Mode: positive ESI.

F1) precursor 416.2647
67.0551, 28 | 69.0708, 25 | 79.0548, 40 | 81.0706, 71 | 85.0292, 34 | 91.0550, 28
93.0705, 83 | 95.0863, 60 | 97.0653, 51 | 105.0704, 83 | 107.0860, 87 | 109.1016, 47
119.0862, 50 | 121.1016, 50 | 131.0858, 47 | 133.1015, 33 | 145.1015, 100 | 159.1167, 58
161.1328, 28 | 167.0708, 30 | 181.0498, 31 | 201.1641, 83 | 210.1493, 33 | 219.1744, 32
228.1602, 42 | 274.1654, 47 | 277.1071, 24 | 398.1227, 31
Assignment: Ion formula C21H38NO7+; adduct and structure open. Collision energy 27.5.
Assigned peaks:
- 67.0551 C5H7+
- 69.0708 C5H9+
- 79.0548 C6H7+
- 81.0706 C6H9+
- 85.0292 C4H5O2+
- 91.0550 C7H7+
- 93.0705 C7H9+
- 95.0863 C7H11+
- 97.0653 C6H9O+
- 105.0704 C8H9+
- 107.0860 C8H11+
- 109.1016 C8H13+
- 119.0862 C9H11+
- 121.1016 C9H13+
- 131.0858 C10H11+
- 133.1015 C10H13+
- 145.1015 C11H13+
- 159.1167 C12H15+
- 161.1328 C12H17+
- 167.0708 C9H11O3+
- 181.0498 C9H9O4+
- 201.1641 C15H21+
- 210.1493 C12H20NO2+
- 219.1744 C15H23O+
- 228.1602 C12H22NO3+
- 274.1654 C13H24NO5+

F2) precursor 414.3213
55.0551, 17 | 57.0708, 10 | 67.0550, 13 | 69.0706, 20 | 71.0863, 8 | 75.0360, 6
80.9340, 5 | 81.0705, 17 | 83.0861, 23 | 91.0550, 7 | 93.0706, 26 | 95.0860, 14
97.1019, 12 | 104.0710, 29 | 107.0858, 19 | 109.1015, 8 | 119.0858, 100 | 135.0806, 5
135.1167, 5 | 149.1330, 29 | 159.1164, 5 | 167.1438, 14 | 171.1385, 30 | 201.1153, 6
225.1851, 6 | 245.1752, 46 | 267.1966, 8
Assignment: Ion formula C23H44NO5+; adduct and structure open. Collision energy 27.5.
Assigned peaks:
- 55.0551 C4H7+
- 57.0708 C4H9+
- 67.0550 C5H7+
- 69.0706 C5H9+
- 71.0863 C5H11+
- 81.0705 C6H9+
- 83.0861 C6H11+
- 91.0550 C7H7+
- 93.0706 C7H9+
- 95.0860 C7H11+
- 97.1019 C7H13+
- 107.0858 C8H11+
- 109.1015 C8H13+
- 119.0858 C9H11+
- 135.0806 C9H11O+
- 135.1167 C10H15+
- 149.1330 C11H17+
- 159.1164 C12H15+
- 167.1438 C11H19O+
- 171.1385 C10H19O2+
- 225.1851 C14H25O2+
- 245.1752 C13H25O4+
- 267.1966 C16H27O3+

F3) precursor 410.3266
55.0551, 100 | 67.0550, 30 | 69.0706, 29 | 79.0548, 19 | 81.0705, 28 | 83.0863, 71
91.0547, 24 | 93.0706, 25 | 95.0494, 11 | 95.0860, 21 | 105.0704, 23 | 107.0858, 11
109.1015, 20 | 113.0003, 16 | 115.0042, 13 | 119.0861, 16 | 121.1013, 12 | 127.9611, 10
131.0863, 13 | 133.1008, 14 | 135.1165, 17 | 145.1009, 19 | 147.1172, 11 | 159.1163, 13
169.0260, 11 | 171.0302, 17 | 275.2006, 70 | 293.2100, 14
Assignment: C24H44NO4+; most likely C24H40O4 as [M+NH4]+. No structure assigned. Collision energy 27.5.
Assigned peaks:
- 55.0551 C4H7+
- 67.0550 C5H7+
- 69.0706 C5H9+
- 79.0548 C6H7+
- 81.0705 C6H9+
- 83.0863 C6H11+
- 91.0547 C7H7+
- 93.0706 C7H9+
- 95.0494 C6H7O+
- 95.0860 C7H11+
- 105.0704 C8H9+
- 107.0858 C8H11+
- 109.1015 C8H13+
- 119.0861 C9H11+
- 121.1013 C9H13+
- 131.0863 C10H11+
- 133.1008 C10H13+
- 135.1165 C10H15+
- 145.1009 C11H13+
- 147.1172 C11H15+
- 159.1163 C12H15+

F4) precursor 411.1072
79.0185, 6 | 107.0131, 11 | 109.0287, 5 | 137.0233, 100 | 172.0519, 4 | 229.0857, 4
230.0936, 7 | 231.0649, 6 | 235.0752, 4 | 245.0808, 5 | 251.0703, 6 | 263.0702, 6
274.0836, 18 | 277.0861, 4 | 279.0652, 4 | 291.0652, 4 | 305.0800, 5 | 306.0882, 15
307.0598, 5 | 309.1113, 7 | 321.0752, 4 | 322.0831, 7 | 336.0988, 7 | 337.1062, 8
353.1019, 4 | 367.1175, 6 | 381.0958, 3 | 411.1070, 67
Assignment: C22H19O8+; most likely C22H18O8 as [M+H]+. No structure assigned. Collision energy 27.5.
Assigned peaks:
- 79.0185 C5H3O+
- 109.0287 C6H5O2+
- 137.0233 C7H5O3+
- 231.0649 C13H11O4+
- 245.0808 C14H13O4+
- 251.0703 C16H11O3+
- 263.0702 C17H11O3+
- 274.0836 C15H14O5+•
- 279.0652 C17H11O4+
- 291.0652 C18H11O4+
- 306.0882 C19H14O4+•
- 307.0598 C18H11O5+
- 321.0752 C19H13O5+ (C3H6O3 lost)
- 367.1175 C21H19O6+ (CO2 lost)
- 411.1070 precursor

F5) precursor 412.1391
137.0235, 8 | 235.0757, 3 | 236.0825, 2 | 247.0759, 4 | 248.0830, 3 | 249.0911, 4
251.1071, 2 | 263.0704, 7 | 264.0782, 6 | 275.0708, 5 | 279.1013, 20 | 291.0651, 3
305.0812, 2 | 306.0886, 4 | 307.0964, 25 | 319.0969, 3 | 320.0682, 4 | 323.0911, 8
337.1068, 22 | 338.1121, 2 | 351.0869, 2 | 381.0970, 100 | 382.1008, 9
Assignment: Tentative composition C22H22NO7+. Collision energy 27.5.
Assigned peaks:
- 137.0235 C7H5O3+
- 263.0704 C17H11O3+
- 275.0708 C18H11O3+
- 279.1013 C18H15O3+
- 307.0964 C19H15O4+
- 323.0911 C19H15O5+ (C3H7NO2 lost)
- 337.1068 C20H17O5+ (C2H5NO2 lost)
- 381.0970 C21H17O7+ (CH5N lost)

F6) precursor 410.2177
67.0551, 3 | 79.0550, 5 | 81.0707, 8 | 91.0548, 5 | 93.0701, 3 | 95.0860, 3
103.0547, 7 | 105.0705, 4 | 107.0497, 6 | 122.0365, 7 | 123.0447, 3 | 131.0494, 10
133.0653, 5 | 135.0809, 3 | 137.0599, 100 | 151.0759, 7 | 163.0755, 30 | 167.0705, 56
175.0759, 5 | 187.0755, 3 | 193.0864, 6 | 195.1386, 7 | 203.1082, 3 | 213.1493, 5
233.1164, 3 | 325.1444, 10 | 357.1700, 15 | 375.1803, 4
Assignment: C21H32NO7+; most likely C21H28O7 as [M+NH4]+. No structure assigned. Likely class: Dibenzylbutane lignans. Collision energy 27.5.
Structure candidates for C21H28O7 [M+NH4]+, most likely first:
- COc1cc(CC(CO)C(CO)Cc2cc(OC)c(O)c(OC)c2)ccc1O (0.43)
- something else (0.57)
Assigned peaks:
- 79.0550 C6H7+
- 81.0707 C6H9+
- 91.0548 C7H7+
- 103.0547 C8H7+
- 107.0497 C7H7O+
- 131.0494 C9H7O+
- 133.0653 C9H9O+
- 137.0599 C8H9O2+
- 151.0759 C9H11O2+
- 163.0755 C10H11O2+
- 167.0705 C9H11O3+
- 175.0759 C11H11O2+
- 193.0864 C11H13O3+
- 195.1386 C12H19O2+
- 213.1493 C12H21O3+
- 325.1444 C20H21O4+ (CH11NO3 lost)
- 357.1700 C21H25O5+ (2 H2O + NH3 lost)

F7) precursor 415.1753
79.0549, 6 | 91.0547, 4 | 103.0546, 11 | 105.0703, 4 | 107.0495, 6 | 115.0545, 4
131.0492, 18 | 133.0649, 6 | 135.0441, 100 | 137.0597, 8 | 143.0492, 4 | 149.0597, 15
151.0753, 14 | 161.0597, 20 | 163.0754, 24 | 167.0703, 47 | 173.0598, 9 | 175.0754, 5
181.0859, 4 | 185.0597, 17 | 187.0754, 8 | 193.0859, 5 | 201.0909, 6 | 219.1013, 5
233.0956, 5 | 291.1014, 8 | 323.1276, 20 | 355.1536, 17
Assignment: Tentative composition C23H27O7+. Collision energy 27.5.
Assigned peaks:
- 79.0549 C6H7+
- 103.0546 C8H7+
- 107.0495 C7H7O+
- 115.0545 C9H7+
- 131.0492 C9H7O+
- 133.0649 C9H9O+
- 135.0441 C8H7O2+
- 137.0597 C8H9O2+
- 149.0597 C9H9O2+
- 151.0753 C9H11O2+
- 161.0597 C10H9O2+
- 163.0754 C10H11O2+
- 167.0703 C9H11O3+
- 173.0598 C11H9O2+
- 175.0754 C11H11O2+
- 185.0597 C12H9O2+
- 187.0754 C12H11O2+
- 193.0859 C11H13O3+
- 201.0909 C13H13O2+
- 219.1013 C13H15O3+
- 233.0956 C17H13O+
- 323.1276 C20H19O4+ (C3H8O3 lost)
- 355.1536 C21H23O5+ (C2H4O2 lost)

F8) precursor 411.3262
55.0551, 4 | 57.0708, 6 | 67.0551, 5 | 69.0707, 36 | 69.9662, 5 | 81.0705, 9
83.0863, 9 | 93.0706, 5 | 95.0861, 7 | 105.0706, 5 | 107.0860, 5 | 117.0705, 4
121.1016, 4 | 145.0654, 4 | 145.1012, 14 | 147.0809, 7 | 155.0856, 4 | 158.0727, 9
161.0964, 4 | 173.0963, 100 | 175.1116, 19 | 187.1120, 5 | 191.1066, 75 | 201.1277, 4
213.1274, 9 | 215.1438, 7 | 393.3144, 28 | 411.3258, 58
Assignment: C28H43O2+; most likely C28H42O2 as [M+H]+. No structure assigned. Collision energy 27.5.
Structure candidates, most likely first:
- C=C(CCC(C)C1CCC2C3=C(CCC21C)C1(C)CCC(O)CC1=CC3=O)C(C)C as [M+H]+ (in silico) (0.18)
- Ergosterol peroxide, CC(C)C(C)C=CC(C)C1CCC2C1(C)CCC1C23C=CC2(CC(O)CCC12C)OO3 as [M+H-H2O]+ (0.13)
- something else (0.69)
Assigned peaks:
- 57.0708 C4H9+
- 67.0551 C5H7+
- 69.0707 C5H9+
- 81.0705 C6H9+
- 83.0863 C6H11+
- 93.0706 C7H9+
- 95.0861 C7H11+
- 105.0706 C8H9+
- 107.0860 C8H11+
- 117.0705 C9H9+
- 121.1016 C9H13+
- 145.0654 C10H9O+
- 145.1012 C11H13+
- 147.0809 C10H11O+
- 161.0964 C11H13O+
- 173.0963 C12H13O+
- 175.1116 C12H15O+
- 187.1120 C13H15O+
- 191.1066 C12H15O2+
- 213.1274 C15H17O+
- 215.1438 C15H19O+
- 411.3258 precursor

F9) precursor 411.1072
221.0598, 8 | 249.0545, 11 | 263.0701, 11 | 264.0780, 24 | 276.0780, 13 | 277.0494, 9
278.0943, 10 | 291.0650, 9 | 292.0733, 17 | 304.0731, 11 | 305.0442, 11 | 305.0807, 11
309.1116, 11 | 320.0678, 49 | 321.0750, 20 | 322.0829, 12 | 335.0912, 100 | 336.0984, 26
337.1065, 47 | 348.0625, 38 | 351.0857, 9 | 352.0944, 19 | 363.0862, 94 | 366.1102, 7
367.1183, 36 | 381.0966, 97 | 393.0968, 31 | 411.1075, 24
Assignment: Ion formula C22H19O8+; adduct and structure open. Likely class: Arylnaphthalene lignans. Collision energy 27.5.
Assigned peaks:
- 221.0598 C15H9O2+
- 249.0545 C16H9O3+
- 263.0701 C17H11O3+
- 264.0780 C17H12O3+•
- 276.0780 C18H12O3+•
- 277.0494 C17H9O4+
- 278.0943 C18H14O3+•
- 291.0650 C18H11O4+
- 292.0733 C18H12O4+•
- 304.0731 C19H12O4+•
- 305.0807 C19H13O4+
- 309.1116 C19H17O4+
- 320.0678 C19H12O5+•
- 335.0912 C20H15O5+ (C2H4O3 lost)
- 337.1065 C20H17O5+ (C2H2O3 lost)
- 348.0625 C20H12O6+•
- 351.0857 C20H15O6+ (C2H4O2 lost)
- 352.0944 C20H16O6+•
- 363.0862 C21H15O6+ (CH4O2 lost)
- 367.1183 C21H19O6+ (CO2 lost)
- 381.0966 C21H17O7+ (CH2O lost)
- 393.0968 C22H17O7+ (H2O lost)
- 411.1075 precursor

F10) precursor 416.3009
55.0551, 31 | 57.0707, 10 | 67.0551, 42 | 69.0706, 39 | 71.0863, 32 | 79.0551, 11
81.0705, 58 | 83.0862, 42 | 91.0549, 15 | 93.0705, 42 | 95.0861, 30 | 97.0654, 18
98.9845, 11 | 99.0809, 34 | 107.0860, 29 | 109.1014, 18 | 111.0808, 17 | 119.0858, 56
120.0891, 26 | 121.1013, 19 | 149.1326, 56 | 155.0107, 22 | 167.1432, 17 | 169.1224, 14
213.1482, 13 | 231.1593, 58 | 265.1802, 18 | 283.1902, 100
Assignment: C22H42NO6+; most likely C22H38O6 as [M+NH4]+. No structure assigned. Collision energy 27.5.
Assigned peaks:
- 55.0551 C4H7+
- 57.0707 C4H9+
- 67.0551 C5H7+
- 69.0706 C5H9+
- 71.0863 C5H11+
- 79.0551 C6H7+
- 81.0705 C6H9+
- 83.0862 C6H11+
- 91.0549 C7H7+
- 93.0705 C7H9+
- 95.0861 C7H11+
- 97.0654 C6H9O+
- 99.0809 C6H11O+
- 107.0860 C8H11+
- 109.1014 C8H13+
- 111.0808 C7H11O+
- 119.0858 C9H11+
- 121.1013 C9H13+
- 149.1326 C11H17+
- 167.1432 C11H19O+
- 169.1224 C10H17O2+
- 213.1482 C12H21O3+
- 231.1593 C12H23O4+
- 283.1902 C16H27O4+

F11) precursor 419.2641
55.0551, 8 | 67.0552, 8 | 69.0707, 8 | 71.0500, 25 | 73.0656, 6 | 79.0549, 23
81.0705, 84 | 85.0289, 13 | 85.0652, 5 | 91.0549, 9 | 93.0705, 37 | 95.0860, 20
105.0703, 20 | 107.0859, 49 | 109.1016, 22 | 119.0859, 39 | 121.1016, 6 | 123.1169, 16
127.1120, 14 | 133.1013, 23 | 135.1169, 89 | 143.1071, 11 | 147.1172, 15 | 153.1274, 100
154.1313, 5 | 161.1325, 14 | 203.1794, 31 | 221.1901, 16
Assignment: C21H39O8+; most likely C21H38O8 as [M+H]+. No structure assigned. Collision energy 27.5.
Assigned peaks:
- 55.0551 C4H7+
- 67.0552 C5H7+
- 69.0707 C5H9+
- 71.0500 C4H7O+
- 73.0656 C4H9O+
- 79.0549 C6H7+
- 81.0705 C6H9+
- 85.0289 C4H5O2+
- 85.0652 C5H9O+
- 91.0549 C7H7+
- 93.0705 C7H9+
- 95.0860 C7H11+
- 105.0703 C8H9+
- 107.0859 C8H11+
- 109.1016 C8H13+
- 119.0859 C9H11+
- 121.1016 C9H13+
- 123.1169 C9H15+
- 127.1120 C8H15O+
- 133.1013 C10H13+
- 135.1169 C10H15+
- 143.1071 C8H15O2+
- 147.1172 C11H15+
- 153.1274 C10H17O+
- 161.1325 C12H17+
- 203.1794 C15H23+
- 221.1901 C15H25O+

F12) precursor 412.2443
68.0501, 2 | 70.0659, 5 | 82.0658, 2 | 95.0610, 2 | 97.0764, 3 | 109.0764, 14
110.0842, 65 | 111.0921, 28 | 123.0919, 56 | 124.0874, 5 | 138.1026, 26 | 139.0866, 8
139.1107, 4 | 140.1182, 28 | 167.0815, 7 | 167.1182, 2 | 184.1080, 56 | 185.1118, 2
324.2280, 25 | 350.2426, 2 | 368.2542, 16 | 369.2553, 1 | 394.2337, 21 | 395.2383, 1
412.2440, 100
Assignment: Tentative composition C20H34N3O6+. Collision energy 27.5.
Assigned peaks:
- 70.0659 C4H8N+
- 97.0764 C5H9N2+
- 109.0764 C6H9N2+
- 111.0921 C6H11N2+
- 123.0919 C7H11N2+
- 124.0874 C6H10N3+
- 138.1026 C7H12N3+
- 139.0866 C7H11N2O+
- 140.1182 C7H14N3+
- 167.0815 C8H11N2O2+
- 184.1080 C8H14N3O2+
- 324.2280 C17H30N3O3+ (C3H4O3 lost)
- 368.2542 C19H34N3O4+ (CO2 lost)
- 394.2337 C20H32N3O5+ (H2O lost)
- 412.2440 precursor

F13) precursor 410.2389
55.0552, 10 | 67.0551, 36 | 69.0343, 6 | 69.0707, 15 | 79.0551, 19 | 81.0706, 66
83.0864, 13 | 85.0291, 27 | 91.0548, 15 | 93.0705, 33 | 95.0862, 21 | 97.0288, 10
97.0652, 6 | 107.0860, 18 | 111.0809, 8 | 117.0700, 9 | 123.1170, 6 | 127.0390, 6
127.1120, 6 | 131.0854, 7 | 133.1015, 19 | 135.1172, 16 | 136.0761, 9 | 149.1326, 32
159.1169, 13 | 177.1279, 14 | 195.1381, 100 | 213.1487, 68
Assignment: C18H36NO9+; most likely C18H32O9 as [M+NH4]+. No structure assigned. Collision energy 27.5.
Assigned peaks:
- 55.0552 C4H7+
- 67.0551 C5H7+
- 69.0343 C4H5O+
- 69.0707 C5H9+
- 79.0551 C6H7+
- 81.0706 C6H9+
- 83.0864 C6H11+
- 85.0291 C4H5O2+
- 91.0548 C7H7+
- 93.0705 C7H9+
- 95.0862 C7H11+
- 97.0288 C5H5O2+
- 97.0652 C6H9O+
- 107.0860 C8H11+
- 111.0809 C7H11O+
- 117.0700 C9H9+
- 123.1170 C9H15+
- 127.0390 C6H7O3+
- 127.1120 C8H15O+
- 131.0854 C10H11+
- 133.1015 C10H13+
- 135.1172 C10H15+
- 149.1326 C11H17+
- 159.1169 C12H15+
- 177.1279 C12H17O+
- 195.1381 C12H19O2+
- 213.1487 C12H21O3+

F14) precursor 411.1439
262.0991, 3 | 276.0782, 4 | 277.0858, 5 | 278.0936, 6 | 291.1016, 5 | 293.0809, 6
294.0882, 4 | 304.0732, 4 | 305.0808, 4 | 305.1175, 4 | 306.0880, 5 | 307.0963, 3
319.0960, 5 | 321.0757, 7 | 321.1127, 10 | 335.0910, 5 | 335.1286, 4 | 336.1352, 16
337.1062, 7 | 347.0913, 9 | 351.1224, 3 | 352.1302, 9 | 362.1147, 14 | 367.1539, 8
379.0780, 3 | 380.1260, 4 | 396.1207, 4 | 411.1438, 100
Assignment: C23H23O7+; most likely C23H22O7 as [M+H]+. No structure assigned. Likely class: Arylnaphthalene lignans. Collision energy 27.5.
Assigned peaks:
- 262.0991 C18H14O2+•
- 276.0782 C18H12O3+•
- 277.0858 C18H13O3+
- 278.0936 C18H14O3+•
- 291.1016 C19H15O3+
- 293.0809 C18H13O4+
- 294.0882 C18H14O4+•
- 304.0732 C19H12O4+•
- 305.0808 C19H13O4+
- 305.1175 C20H17O3+
- 306.0880 C19H14O4+•
- 307.0963 C19H15O4+
- 319.0960 C20H15O4+ (C3H8O3 lost)
- 321.0757 C19H13O5+ (C4H10O2 lost)
- 321.1127 C20H17O4+ (C3H6O3 lost)
- 335.0910 C20H15O5+ (C3H8O2 lost)
- 335.1286 C21H19O4+ (C2H4O3 lost)
- 336.1352 C21H20O4+•
- 347.0913 C21H15O5+ (C2H8O2 lost)
- 351.1224 C21H19O5+ (C2H4O2 lost)
- 352.1302 C21H20O5+•
- 362.1147 C22H18O5+•
- 367.1539 C22H23O5+ (CO2 lost)
- 380.1260 C22H20O6+•
- 396.1207 C22H20O7+•
- 411.1438 precursor

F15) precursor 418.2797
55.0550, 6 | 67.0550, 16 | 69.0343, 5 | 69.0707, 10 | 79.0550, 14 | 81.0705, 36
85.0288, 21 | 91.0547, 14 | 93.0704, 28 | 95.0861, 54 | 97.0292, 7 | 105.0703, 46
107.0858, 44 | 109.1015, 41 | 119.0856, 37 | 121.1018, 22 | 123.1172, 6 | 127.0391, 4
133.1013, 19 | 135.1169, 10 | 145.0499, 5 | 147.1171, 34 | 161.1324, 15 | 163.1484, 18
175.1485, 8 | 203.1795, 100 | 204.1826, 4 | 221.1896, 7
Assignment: C21H40NO7+; most likely C21H36O7 as [M+NH4]+. No structure assigned. Collision energy 27.5.
Assigned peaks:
- 55.0550 C4H7+
- 67.0550 C5H7+
- 69.0343 C4H5O+
- 69.0707 C5H9+
- 79.0550 C6H7+
- 81.0705 C6H9+
- 85.0288 C4H5O2+
- 91.0547 C7H7+
- 93.0704 C7H9+
- 95.0861 C7H11+
- 97.0292 C5H5O2+
- 105.0703 C8H9+
- 107.0858 C8H11+
- 109.1015 C8H13+
- 119.0856 C9H11+
- 121.1018 C9H13+
- 123.1172 C9H15+
- 133.1013 C10H13+
- 135.1169 C10H15+
- 145.0499 C6H9O4+
- 147.1171 C11H15+
- 161.1324 C12H17+
- 163.1484 C12H19+
- 175.1485 C13H19+
- 203.1795 C15H23+
- 221.1896 C15H25O+

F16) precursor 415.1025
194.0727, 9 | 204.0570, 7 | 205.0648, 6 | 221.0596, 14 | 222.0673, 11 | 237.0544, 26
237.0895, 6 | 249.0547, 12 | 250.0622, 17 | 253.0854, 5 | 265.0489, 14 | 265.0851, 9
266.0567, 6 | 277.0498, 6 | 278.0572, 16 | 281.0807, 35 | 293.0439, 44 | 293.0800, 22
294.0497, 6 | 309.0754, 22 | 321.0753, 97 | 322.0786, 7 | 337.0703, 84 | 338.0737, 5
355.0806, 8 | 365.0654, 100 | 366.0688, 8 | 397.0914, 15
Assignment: C21H19O9+; most likely C21H18O9 as [M+H]+. No structure assigned. Collision energy 27.5.
Assigned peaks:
- 205.0648 C15H9O+
- 221.0596 C15H9O2+
- 222.0673 C15H10O2+•
- 237.0544 C15H9O3+
- 249.0547 C16H9O3+
- 250.0622 C16H10O3+•
- 253.0854 C16H13O3+
- 265.0489 C16H9O4+
- 277.0498 C17H9O4+
- 278.0572 C17H10O4+•
- 281.0807 C17H13O4+
- 293.0439 C17H9O5+
- 309.0754 C18H13O5+
- 321.0753 C19H13O5+ (C2H6O4 lost)
- 337.0703 C19H13O6+ (C2H6O3 lost)
- 355.0806 C19H15O7+ (C2H4O2 lost)
- 365.0654 C20H13O7+ (CH6O2 lost)
- 397.0914 C21H17O8+ (H2O lost)

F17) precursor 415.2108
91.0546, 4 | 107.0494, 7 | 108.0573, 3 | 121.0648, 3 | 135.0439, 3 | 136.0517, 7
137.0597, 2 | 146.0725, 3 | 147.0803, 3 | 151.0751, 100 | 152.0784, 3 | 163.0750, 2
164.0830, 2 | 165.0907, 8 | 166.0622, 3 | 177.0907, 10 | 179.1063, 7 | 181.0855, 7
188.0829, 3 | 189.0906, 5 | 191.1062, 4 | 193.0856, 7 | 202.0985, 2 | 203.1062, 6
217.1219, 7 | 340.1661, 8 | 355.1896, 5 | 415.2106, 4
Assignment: No annotation. Collision energy 27.5.

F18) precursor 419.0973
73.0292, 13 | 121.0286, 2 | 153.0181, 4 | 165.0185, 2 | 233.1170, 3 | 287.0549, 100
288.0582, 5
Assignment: Putatively Kaempferol-3-O-arabinoside (C20H18O10, [M+H]+): O=c1c(OC2OCC(O)C(O)C2O)c(-c2ccc(O)cc2)oc2cc(O)cc(O)c12 Regioisomers cannot be ruled out by MS2. Collision energy 27.5.
Assigned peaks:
- 73.0292 C3H5O2+
- 121.0286 C7H5O2+
- 153.0181 C7H5O4+
- 165.0185 C8H5O4+
- 287.0549 C15H11O6+

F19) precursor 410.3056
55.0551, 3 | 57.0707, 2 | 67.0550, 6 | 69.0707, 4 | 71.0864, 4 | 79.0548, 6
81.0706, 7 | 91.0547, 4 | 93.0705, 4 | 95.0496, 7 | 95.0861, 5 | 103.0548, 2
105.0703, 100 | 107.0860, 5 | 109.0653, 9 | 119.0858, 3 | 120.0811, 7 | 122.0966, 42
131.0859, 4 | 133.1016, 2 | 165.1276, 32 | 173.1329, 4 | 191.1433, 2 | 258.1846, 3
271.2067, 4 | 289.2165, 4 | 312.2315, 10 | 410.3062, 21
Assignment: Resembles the [M+H]+ spectrum of FA 18:4 amide of phenethylamine (m/z 380.2948); the precursor differs by +CH2O. Ion C27H40NO2+, neutral C27H39NO2. The link is tentative. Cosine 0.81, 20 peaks. Collision energy 27.5.
Assigned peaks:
- 79.0548 C6H7+
- 81.0706 C6H9+
- 91.0547 C7H7+
- 93.0705 C7H9+
- 95.0496 C6H7O+
- 95.0861 C7H11+
- 103.0548 C8H7+
- 105.0703 C8H9+
- 107.0860 C8H11+
- 109.0653 C7H9O+
- 119.0858 C9H11+
- 120.0811 C8H10N+
- 122.0966 C8H12N+
- 131.0859 C10H11+
- 133.1016 C10H13+
- 165.1276 C11H17O+
- 191.1433 C13H19O+
- 289.2165 C19H29O2+
- 410.3062 precursor

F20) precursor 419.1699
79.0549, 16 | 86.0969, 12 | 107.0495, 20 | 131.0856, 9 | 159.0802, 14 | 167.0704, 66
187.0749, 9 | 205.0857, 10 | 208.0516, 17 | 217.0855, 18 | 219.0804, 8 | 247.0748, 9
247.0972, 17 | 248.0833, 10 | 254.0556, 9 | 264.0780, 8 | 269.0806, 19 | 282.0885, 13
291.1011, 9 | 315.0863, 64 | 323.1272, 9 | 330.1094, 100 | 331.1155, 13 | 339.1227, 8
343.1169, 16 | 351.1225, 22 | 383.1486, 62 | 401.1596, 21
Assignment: Level 4: C22H26O8 | [M+H]+. Collision energy 27.5.
Assigned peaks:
- 79.0549 C6H7+
- 107.0495 C7H7O+
- 131.0856 C10H11+
- 159.0802 C11H11O+
- 167.0704 C9H11O3+
- 187.0749 C12H11O2+
- 205.0857 C12H13O3+
- 208.0516 C14H8O2+•
- 217.0855 C13H13O3+
- 219.0804 C16H11O+
- 247.0972 C14H15O4+
- 269.0806 C16H13O4+
- 282.0885 C17H14O4+•
- 291.1011 C19H15O3+
- 315.0863 C17H15O6+
- 323.1272 C20H19O4+ (C2H8O4 lost)
- 330.1094 C18H18O6+•
- 339.1227 C20H19O5+ (C2H8O3 lost)
- 351.1225 C21H19O5+ (CH8O3 lost)
- 383.1486 C22H23O6+ (2 H2O lost)
- 401.1596 C22H25O7+ (H2O lost)

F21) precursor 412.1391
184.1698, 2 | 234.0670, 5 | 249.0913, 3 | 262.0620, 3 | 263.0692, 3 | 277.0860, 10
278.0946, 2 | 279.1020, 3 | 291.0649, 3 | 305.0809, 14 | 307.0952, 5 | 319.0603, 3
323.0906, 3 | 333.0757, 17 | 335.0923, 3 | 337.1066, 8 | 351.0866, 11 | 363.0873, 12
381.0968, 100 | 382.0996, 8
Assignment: Tentative composition C22H22NO7+. Collision energy 27.5.
Assigned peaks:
- 277.0860 C18H13O3+
- 305.0809 C19H13O4+
- 333.0757 C20H13O5+ (C2H9NO2 lost)
- 337.1066 C20H17O5+ (C2H5NO2 lost)
- 351.0866 C20H15O6+ (C2H7NO lost)
- 363.0873 C21H15O6+ (CH7NO lost)
- 381.0968 C21H17O7+ (CH5N lost)

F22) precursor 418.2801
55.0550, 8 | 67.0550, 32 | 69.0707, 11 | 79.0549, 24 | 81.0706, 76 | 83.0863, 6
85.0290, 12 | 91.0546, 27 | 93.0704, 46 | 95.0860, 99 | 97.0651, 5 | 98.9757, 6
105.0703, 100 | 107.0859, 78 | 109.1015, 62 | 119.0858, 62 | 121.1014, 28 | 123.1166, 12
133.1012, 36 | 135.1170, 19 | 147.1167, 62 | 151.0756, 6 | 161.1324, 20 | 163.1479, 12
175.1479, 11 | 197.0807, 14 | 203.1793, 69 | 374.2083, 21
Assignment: C21H40NO7+; most likely C21H36O7 as [M+NH4]+. No structure assigned. Likely class: Prenol lipids. Collision energy 27.5.
Assigned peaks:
- 55.0550 C4H7+
- 67.0550 C5H7+
- 69.0707 C5H9+
- 79.0549 C6H7+
- 81.0706 C6H9+
- 83.0863 C6H11+
- 85.0290 C4H5O2+
- 91.0546 C7H7+
- 93.0704 C7H9+
- 95.0860 C7H11+
- 97.0651 C6H9O+
- 105.0703 C8H9+
- 107.0859 C8H11+
- 109.1015 C8H13+
- 119.0858 C9H11+
- 121.1014 C9H13+
- 123.1166 C9H15+
- 133.1012 C10H13+
- 135.1170 C10H15+
- 147.1167 C11H15+
- 151.0756 C9H11O2+
- 161.1324 C12H17+
- 163.1479 C12H19+
- 175.1479 C13H19+
- 197.0807 C10H13O4+
- 203.1793 C15H23+

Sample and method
Study organism: Rostellularia procumbens
Acquired on: Q Exactive
Dataset: Reference metabolome of Rostellularia procumbens, several tissues, redundant spectra removed
